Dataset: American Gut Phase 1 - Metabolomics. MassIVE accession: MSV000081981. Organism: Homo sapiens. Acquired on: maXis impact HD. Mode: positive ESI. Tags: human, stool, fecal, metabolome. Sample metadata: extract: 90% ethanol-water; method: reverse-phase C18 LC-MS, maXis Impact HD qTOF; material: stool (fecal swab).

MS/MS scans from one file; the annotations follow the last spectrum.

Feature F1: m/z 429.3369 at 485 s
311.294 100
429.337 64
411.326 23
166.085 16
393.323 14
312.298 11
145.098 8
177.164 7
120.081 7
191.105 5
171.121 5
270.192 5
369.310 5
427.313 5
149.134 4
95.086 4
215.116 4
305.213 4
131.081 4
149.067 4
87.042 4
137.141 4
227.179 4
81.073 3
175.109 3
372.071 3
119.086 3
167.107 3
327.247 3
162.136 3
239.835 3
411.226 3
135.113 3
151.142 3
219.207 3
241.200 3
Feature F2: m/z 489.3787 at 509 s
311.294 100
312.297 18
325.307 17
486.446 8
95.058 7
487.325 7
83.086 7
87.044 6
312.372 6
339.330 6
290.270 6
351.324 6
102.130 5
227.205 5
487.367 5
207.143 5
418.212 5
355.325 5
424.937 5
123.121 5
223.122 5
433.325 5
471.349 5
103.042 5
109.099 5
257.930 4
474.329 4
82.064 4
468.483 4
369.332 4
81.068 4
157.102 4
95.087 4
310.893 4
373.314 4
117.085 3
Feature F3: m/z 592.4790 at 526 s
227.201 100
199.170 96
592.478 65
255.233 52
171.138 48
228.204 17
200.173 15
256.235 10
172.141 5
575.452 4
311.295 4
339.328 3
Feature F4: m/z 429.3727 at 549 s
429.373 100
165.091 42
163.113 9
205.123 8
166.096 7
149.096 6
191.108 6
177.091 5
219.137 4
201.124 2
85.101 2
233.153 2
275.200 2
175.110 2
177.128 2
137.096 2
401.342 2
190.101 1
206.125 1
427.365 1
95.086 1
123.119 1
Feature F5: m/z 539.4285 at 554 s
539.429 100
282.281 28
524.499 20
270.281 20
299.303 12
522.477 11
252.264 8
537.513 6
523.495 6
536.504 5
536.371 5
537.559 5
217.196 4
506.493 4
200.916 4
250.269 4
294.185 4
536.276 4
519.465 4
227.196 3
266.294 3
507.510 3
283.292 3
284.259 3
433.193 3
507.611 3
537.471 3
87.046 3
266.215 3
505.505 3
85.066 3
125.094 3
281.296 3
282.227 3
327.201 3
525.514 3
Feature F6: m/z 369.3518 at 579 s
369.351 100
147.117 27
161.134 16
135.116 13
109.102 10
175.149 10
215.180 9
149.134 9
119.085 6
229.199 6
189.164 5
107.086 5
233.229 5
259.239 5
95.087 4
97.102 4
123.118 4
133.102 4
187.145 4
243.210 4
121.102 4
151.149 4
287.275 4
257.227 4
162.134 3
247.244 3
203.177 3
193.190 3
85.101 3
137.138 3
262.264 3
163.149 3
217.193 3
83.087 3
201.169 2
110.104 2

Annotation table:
F1 (429.3369): Ion formula C28H45O3+; adduct and structure open.
Peak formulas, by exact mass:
95.086 C7H11+
177.164 C13H21+
311.294 C20H39O2+
411.326 C28H43O2+ (loss of H2O)
429.337 C28H45O3+ (precursor)
F2 (489.3787): Ion formula C27H53O7+; adduct and structure open.
Peak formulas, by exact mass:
83.086 C6H11+
87.044 C4H7O2+
311.294 C20H39O2+
351.324 C23H43O2+
F3 (592.4790): Ion formula probably C32H66NO8+. Another ion of the same compound would help confirm this. Confidence 0.76.
Peak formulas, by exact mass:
171.138 C10H19O2+
199.170 C12H23O2+
227.201 C14H27O2+
255.233 C16H31O2+
575.452 C32H63O8+ (loss of NH3)
592.478 C32H66NO8+ (precursor)
F4 (429.3727): Ion formula C29H49O2+; adduct and structure open. Confidence 0.98.
Peak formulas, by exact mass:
85.101 C6H13+
149.096 C10H13O+
163.113 C11H15O+
165.091 C10H13O2+
177.091 C11H13O2+
191.108 C12H15O2+
205.123 C13H17O2+
233.153 C15H21O2+
275.200 C18H27O2+
429.373 C29H49O2+ (precursor)
F5 (539.4285): Unassigned.
F6 (369.3518): Ion formula C27H45+; adduct and structure open. May be an in-source fragment.
Peak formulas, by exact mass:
85.101 C6H13+
97.102 C7H13+
107.086 C8H11+
119.085 C9H11+
121.102 C9H13+
123.118 C9H15+
133.102 C10H13+
135.116 C10H15+
147.117 C11H15+
163.149 C12H19+
175.149 C13H19+
189.164 C14H21+
215.180 C16H23+
243.210 C18H27+
257.227 C19H29+
287.275 C21H35+ (loss of C6H10)
369.351 C27H45+ (precursor)
